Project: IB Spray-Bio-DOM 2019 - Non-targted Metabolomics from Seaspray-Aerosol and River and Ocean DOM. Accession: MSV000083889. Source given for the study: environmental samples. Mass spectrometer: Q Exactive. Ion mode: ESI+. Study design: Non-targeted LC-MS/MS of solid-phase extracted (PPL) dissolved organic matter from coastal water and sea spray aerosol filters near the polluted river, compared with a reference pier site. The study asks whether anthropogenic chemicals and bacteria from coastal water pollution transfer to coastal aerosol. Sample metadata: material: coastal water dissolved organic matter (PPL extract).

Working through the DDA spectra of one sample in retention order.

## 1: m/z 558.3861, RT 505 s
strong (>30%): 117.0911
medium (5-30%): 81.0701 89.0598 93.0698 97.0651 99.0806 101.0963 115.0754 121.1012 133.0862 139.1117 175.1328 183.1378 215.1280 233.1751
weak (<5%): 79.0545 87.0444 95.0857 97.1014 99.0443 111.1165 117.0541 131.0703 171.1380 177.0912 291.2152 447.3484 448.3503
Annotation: Ion C26H56NO11+, likely [M+NH4]+ of C26H52O11; structure open.

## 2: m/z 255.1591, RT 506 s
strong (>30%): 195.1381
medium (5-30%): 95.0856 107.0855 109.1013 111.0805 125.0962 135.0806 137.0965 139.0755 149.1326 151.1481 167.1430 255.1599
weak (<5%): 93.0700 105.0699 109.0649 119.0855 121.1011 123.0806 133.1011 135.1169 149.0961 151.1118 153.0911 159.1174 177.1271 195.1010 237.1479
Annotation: The ion is C14H23O4+.

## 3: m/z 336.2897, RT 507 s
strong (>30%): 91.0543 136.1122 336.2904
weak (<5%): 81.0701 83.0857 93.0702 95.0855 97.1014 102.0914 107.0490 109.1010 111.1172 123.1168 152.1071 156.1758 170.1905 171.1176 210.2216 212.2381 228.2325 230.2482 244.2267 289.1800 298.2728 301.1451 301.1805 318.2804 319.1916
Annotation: The ion is C21H38NO2+.

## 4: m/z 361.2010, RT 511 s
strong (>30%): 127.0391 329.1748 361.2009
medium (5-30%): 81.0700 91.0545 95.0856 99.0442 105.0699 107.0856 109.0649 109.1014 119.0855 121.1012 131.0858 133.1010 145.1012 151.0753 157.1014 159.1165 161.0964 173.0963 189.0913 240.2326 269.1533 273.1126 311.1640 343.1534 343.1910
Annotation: Main product ions: 329.1748 C20H25O4+, 269.1533 C18H21O2+, 127.0391 C6H7O3+, 91.0545 C7H7+. The ion is C21H29O5+.

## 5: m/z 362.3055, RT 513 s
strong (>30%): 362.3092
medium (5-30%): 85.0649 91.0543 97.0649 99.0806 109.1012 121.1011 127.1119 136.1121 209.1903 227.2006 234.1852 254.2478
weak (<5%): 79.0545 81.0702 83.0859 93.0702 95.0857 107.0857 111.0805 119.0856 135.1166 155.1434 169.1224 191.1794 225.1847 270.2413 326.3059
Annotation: Unknown.

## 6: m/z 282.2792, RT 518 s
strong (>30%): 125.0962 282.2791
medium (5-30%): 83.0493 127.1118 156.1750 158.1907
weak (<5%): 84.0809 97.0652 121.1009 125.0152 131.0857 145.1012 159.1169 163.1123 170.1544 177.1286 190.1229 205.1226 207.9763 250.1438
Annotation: The ion is C18H36NO+.

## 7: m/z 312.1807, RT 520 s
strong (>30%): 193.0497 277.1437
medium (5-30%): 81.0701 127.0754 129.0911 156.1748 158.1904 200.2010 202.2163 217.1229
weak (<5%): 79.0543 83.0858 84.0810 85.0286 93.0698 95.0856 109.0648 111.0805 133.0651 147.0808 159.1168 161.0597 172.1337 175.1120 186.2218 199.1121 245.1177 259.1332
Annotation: The ion is C16H26NO5+.

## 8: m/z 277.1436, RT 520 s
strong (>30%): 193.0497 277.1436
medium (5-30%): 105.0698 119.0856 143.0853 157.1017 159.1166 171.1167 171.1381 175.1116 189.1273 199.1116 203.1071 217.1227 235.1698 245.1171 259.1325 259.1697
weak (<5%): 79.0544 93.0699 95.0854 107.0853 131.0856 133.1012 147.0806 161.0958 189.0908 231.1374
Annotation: Peaks explained: 217.1227 C14H17O2+, 199.1116 C14H15O+, 193.0497 C10H9O4+, 157.1017 C12H13+. The ion is C16H21O4+.

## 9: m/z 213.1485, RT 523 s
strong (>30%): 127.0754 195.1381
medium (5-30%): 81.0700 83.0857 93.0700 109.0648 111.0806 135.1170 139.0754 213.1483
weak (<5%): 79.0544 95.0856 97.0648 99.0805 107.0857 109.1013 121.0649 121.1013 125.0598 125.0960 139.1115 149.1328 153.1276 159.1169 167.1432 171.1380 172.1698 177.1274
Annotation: Peaks explained: 195.1381 C12H19O2+, 139.0754 C8H11O2+, 127.0754 C7H11O2+, 109.0648 C7H9O+, 83.0857 C6H11+, 81.0700 C6H9+. The ion is C12H21O3+.

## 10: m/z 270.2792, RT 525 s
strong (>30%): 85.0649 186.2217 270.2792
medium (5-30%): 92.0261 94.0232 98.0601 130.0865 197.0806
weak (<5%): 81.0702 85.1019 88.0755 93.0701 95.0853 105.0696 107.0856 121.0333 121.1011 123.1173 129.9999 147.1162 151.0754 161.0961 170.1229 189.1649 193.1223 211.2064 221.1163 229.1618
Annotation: Peaks explained: 186.2217 C12H28N+, 85.0649 C5H9O+. The ion is C17H36NO+.

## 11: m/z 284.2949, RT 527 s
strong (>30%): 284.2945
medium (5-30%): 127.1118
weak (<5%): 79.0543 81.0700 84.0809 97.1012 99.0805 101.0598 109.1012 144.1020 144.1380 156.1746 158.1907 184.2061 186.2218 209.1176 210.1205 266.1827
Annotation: The ion is C18H38NO+.

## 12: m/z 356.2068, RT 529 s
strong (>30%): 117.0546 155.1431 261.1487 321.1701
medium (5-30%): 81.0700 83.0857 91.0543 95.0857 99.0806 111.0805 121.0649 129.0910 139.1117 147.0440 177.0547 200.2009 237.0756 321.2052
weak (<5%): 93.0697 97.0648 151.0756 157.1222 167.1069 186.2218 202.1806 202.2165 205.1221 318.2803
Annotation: Peaks explained: 321.1701 C18H25O5+, 261.1487 C16H21O3+, 155.1431 C10H19O+, 117.0546 C5H9O3+. Ion C18H30NO6+, likely [M+NH4]+ of C18H26O6; structure open.
